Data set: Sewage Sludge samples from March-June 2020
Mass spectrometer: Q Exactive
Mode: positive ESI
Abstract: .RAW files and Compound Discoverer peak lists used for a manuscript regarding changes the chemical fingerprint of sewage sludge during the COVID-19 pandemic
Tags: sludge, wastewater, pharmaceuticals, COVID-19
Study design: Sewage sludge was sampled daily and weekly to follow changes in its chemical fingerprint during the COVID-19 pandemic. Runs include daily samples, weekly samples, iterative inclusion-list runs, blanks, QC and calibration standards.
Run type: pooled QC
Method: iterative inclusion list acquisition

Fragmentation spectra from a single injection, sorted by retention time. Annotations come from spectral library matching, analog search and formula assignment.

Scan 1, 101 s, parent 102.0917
102.0916, 100 C5H12NO+ (precursor) | 74.0607, 23 C3H8NO+ (loss of C2H4) | 56.0504, 15 C3H6N+ (loss of C2H6O) | 60.0452, 12 C2H6NO+ (loss of C3H6) | 57.0708, 9 C4H9+ (loss of CH3NO) | 85.0290, 8 | 97.0080, 8 | 84.0815, 3 C5H10N+ (loss of H2O) |
56.0584, 3 | 58.0660, 2 C3H8N+ (loss of C2H4O) | 84.0449, 2
Call: The ion is C5H12NO+. (p = 0.91)

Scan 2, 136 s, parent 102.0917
102.0916, 100 C5H12NO+ (precursor) | 56.0504, 27 C3H6N+ (loss of C2H6O) | 74.0607, 21 C3H8NO+ (loss of C2H4) | 85.0289, 17 | 97.0080, 16 | 60.0452, 11 C2H6NO+ (loss of C3H6) | 57.0708, 9 C4H9+ (loss of CH3NO) | 74.0327, 4 |
84.0449, 4 | 57.0343, 3 C3H5O+ (loss of C2H7N) | 56.0219, 3 | 59.0612, 3
Call: The ion is C5H12NO+. (p = 0.91)

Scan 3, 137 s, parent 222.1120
222.1120, 100 C12H16NO3+ (precursor) | 163.0388, 63 C9H7O3+ (loss of C3H9N) | 60.0816, 13 C3H10N+ | 58.0659, 7 C3H8N+ | 214.1217, 7 | 156.0525, 6 | 59.0737, 6
Call: Ion C12H16NO3+, likely [M+H]+ of C12H15NO3; structure open. (p = 0.91).
Chance of each structure for C12H15NO3 [M+H]+: 3-(3,4-dihydroxyphenyl)-N-propylprop-2-enamide, CCCNC(=O)C=Cc1ccc(O)c(O)c1: 46%; 3-(3,4-dihydroxyphenyl)-N-propan-2-ylprop-2-enamide, CC(C)NC(=O)C=Cc1ccc(O)c(O)c1: 12%; none of these: 42%

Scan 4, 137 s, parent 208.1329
149.0595, 100 C9H9O2+ (loss of C3H9N) | 208.1330, 70 C12H18NO2+ (precursor) | 107.0495, 14 C7H7O+ | 58.0660, 13 C3H8N+ | 60.0816, 10 C3H10N+ | 115.1251, 5
Call: The ion is C12H18NO2+. (p = 0.98)

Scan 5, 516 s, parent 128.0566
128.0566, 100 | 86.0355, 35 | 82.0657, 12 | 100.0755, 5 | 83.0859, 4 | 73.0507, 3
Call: Ion C3H6N5O+, likely [M+H]+ of C3H5N5O; structure open. (p = 0.98).
Chance of each structure for C3H5N5O [M+H]+: Ammeline, Nc1nc(N)nc(O)n1: 43%; none of these: 57%

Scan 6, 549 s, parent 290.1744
290.1744, 100 C17H24NO3+ (precursor) | 124.1121, 51 C8H14N+ | 93.0703, 17 C7H9+ | 270.9062, 6 | 57.9757, 5
Call: The ion is C17H24NO3+. (p = 1.00)

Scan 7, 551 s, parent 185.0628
185.0628, 100 C9H13O2S+ (precursor) | 170.0392, 46 C8H10O2S+• | 168.0604, 28 C9H12OS+• | 122.0728, 22 C8H10O+• | 114.9687, 5 | 143.0618, 5
Call: Ion C9H13O2S+, likely [M+H]+ of C9H12O2S; structure open. (p = 0.95)

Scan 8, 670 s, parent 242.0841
185.0628, 100 C9H13O2S+ (loss of C2H3NO) | 170.0396, 26 C8H10O2S+• | 168.0605, 15 C9H12OS+• | 122.0725, 12 C8H10O+• | 135.8936, 8 | 136.9454, 7 | 223.0479, 7
Call: The ion is C11H16NO3S+. Class: Benzene and substituted derivatives. (p = 1.00)

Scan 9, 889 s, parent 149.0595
149.0596, 100 C9H9O2+ (precursor) | 105.0339, 54 C7H5O+ (loss of C2H4O) | 121.0282, 47 C7H5O2+ (loss of C2H4) | 65.0395, 11 C5H5+ (loss of C4H4O2) | 68.9382, 9
Call: Ion C9H9O2+, likely [M+H]+ of C9H8O2; structure open. (p = 0.94).
Chance of each structure for C9H8O2 [M+H]+: Vinyl benzoate, C=COC(=O)c1ccccc1: 30%; 1-cyclohexa-1,5-dien-3-yn-1-yloxypropan-2-one, CC(=O)COc1cc#ccc1: 6%; none of these: 64%

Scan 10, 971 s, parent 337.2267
188.1430, 100 C13H18N+ | 337.2269, 94 C22H29N2O+ (precursor) | 105.0702, 26 C8H9+ | 306.1278, 5 | 64.9769, 4 | 258.9207, 4 | 138.8269, 4 | 82.9008, 4 |
57.0529, 4
Call: The ion is C22H29N2O+. Class: Piperidines. (p = 1.00)

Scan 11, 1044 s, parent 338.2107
96.0811, 100 C6H10N+ | 338.2106, 75 C22H28NO2+ (precursor) | 216.1376, 36 | 218.1537, 32 C14H20NO+ | 98.0967, 24 C6H12N+ | 200.1430, 16 C14H18N+ | 105.0336, 14 C7H5O+ benzoyl | 320.2002, 7
Call: Putatively lobeline (C22H27NO2, [M+H]+): CN1C(CC(=O)c2ccccc2)CCCC1CC(O)c1ccccc1. Class: Organic oxygen compounds / Organooxygen compounds.

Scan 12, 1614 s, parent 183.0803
105.0338, 100 C7H5O+ benzoyl | 183.0801, 31 C13H11O+ (precursor) | 155.9747, 24 | 132.9586, 18 | 113.9639, 15 | 177.9559, 12 | 131.9743, 9 | 90.1118, 3
Call: Benzophenone, O=C(c1ccccc1)c1ccccc1; C13H10O, [M+H]+. No standard was run. Class: Benzene and substituted derivatives. (p = 0.93).
Chance of each structure for C13H10O [M+H]+: Benzophenone, O=C(c1ccccc1)c1ccccc1: 93%; none of these: 7%

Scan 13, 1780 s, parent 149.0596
149.0594, 100 C9H9O2+ (precursor) | 121.0288, 52 C7H5O2+ (loss of C2H4) | 105.0337, 42 C7H5O+ (loss of C2H4O) | 111.0442, 11 C6H7O2+ (loss of C3H2) | 65.0393, 11 C5H5+ (loss of C4H4O2) | 121.0367, 10 | 93.0704, 10 C7H9+ (loss of C2O2) | 92.0151, 9 |
92.0100, 9 | 93.0340, 7 C6H5O+ (loss of C3H4O)
Call: The ion is C9H9O2+. (p = 1.00).
Chance of each structure for C9H10O3 [M+H-H2O]+: Ethyl salicylate, CCOC(=O)c1ccccc1O: 19%; 2-Ethoxybenzoic acid, CCOc1ccccc1C(=O)O: 3%; none of these: 78%

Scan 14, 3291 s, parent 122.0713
122.0713, 100 C6H8N3+ (precursor) | 81.0453, 32 C4H5N2+ (loss of C2H3N) | 54.0347, 27 C3H4N+ (loss of C3H4N2) | 95.0608, 11 C5H7N2+ (loss of HCN) | 67.0298, 8 C3H3N2+ (loss of C3H5N) | 80.0375, 4 C4H4N2+• | 68.0502, 4 C4H6N+ (loss of C2H2N2) | 82.0532, 3 |
56.0379, 2 | 82.0486, 2 | 93.0452, 1 C5H5N2+ (loss of CH3N) | 80.0500, 1 | 105.0451, 1 | 55.0297, 1 | 70.0658, 1
Call: The ion is C6H8N3+. (p = 1.00)

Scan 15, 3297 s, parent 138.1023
56.0504, 100 C3H6N+ (loss of C4H6N2) | 138.1023, 84 C7H12N3+ (precursor) | 56.0376, 13 | 111.0559, 8 | 69.0453, 7 C3H5N2+ (loss of C4H7N) | 68.9767, 7 | 133.1177, 6 | 105.9611, 6
Call: The ion is C7H12N3+. (p = 0.99)
